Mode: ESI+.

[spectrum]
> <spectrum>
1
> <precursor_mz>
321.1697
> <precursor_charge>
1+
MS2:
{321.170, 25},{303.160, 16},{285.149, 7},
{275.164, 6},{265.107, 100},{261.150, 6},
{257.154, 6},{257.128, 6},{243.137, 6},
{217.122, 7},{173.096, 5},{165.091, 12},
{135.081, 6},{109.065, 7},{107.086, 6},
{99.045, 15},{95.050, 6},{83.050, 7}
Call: Ion C18H25O5+, likely [M+H]+ of C18H24O5; structure open. RT = 385 s.
Peak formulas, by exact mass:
  m/z 83.050 C5H7O+
  m/z 95.050 C6H7O+
  m/z 99.045 C5H7O2+
  m/z 107.086 C8H11+
  m/z 109.065 C7H9O+
  m/z 165.091 C10H13O2+ loss of C8H12O3
  m/z 173.096 C12H13O+ loss of C6H12O4
  m/z 217.122 C14H17O2+ loss of C4H8O3
  m/z 243.137 C16H19O2+ loss of C2H6O3
  m/z 257.154 C17H21O2+ loss of CH2O2 + H2O
  m/z 261.150 C16H21O3+ loss of C2H4O2
  m/z 265.107 C14H17O5+ loss of C4H8
  m/z 275.164 C17H23O3+ loss of CH2O2
  m/z 285.149 C18H21O3+ loss of 2 H2O
  m/z 303.160 C18H23O4+ loss of H2O
  m/z 321.170 precursor

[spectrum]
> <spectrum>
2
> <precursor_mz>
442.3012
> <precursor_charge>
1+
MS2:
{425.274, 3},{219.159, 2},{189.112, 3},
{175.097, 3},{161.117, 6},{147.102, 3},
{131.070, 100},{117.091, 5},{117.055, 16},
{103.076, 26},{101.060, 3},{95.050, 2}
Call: Ion C20H44NO9+, likely [M+NH4]+ of C20H40O9; structure open. RT = 385 s.
Peak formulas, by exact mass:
  m/z 103.076 C5H11O2+
  m/z 117.055 C5H9O3+
  m/z 117.091 C6H13O2+
  m/z 131.070 C6H11O3+
  m/z 161.117 C8H17O3+

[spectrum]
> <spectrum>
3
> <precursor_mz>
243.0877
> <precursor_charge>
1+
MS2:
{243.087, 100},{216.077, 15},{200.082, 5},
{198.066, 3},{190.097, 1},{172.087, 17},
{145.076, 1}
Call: C12H10N4O2, seen as [M+H]+. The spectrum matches lumichrome, Cc1cc2nc3[nH]c(=O)[nH]c(=O)c3nc2cc1C (MSI level 2). Stereochemistry is not determined. (Pteridines and derivatives). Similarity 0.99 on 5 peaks. RT = 386 s.
Peak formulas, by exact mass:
  m/z 172.087 C10H10N3+ loss of C2HNO2
  m/z 198.066 C11H8N3O+ loss of CH3NO
  m/z 200.082 C11H10N3O+ loss of HNCO
  m/z 216.077 C11H10N3O2+ loss of HCN
  m/z 243.087 precursor

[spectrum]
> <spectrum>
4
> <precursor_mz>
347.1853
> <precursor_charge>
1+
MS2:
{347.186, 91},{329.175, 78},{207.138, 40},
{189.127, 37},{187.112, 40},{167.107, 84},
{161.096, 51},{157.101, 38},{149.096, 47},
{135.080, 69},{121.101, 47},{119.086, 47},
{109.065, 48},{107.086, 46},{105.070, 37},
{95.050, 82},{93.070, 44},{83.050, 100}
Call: The ion is C20H27O5+. RT = 387 s.
Peak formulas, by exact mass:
  m/z 83.050 C5H7O+
  m/z 93.070 C7H9+
  m/z 95.050 C6H7O+
  m/z 105.070 C8H9+
  m/z 107.086 C8H11+
  m/z 109.065 C7H9O+
  m/z 119.086 C9H11+
  m/z 157.101 C12H13+ loss of C8H14O5
  m/z 161.096 C11H13O+ loss of C9H14O4
  m/z 167.107 C10H15O2+ loss of C10H12O3
  m/z 187.112 C13H15O+ loss of C7H12O4
  m/z 189.127 C13H17O+ loss of C7H10O4
  m/z 207.138 C13H19O2+ loss of C7H8O3
  m/z 329.175 C20H25O4+ loss of H2O
  m/z 347.186 precursor

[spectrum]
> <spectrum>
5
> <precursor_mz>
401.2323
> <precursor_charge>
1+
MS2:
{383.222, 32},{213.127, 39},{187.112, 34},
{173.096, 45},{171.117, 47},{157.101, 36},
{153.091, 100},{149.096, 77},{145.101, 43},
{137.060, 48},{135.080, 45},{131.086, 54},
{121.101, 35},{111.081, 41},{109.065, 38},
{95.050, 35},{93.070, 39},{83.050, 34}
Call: The ion is C24H33O5+. RT = 388 s.
Peak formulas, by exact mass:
  m/z 83.050 C5H7O+
  m/z 93.070 C7H9+
  m/z 95.050 C6H7O+
  m/z 109.065 C7H9O+
  m/z 111.081 C7H11O+
  m/z 131.086 C10H11+
  m/z 137.060 C8H9O2+
  m/z 153.091 C9H13O2+
  m/z 157.101 C12H13+
  m/z 171.117 C13H15+
  m/z 173.096 C12H13O+
  m/z 187.112 C13H15O+
  m/z 213.127 C15H17O+ loss of C9H16O4
  m/z 383.222 C24H31O4+ loss of H2O

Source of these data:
Species named by the depositors: Bacillariophyta
Acquired on: Q Exactive
Preparation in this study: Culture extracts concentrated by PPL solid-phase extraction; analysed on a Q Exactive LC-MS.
Extract: PPL solid-phase extraction
Dataset: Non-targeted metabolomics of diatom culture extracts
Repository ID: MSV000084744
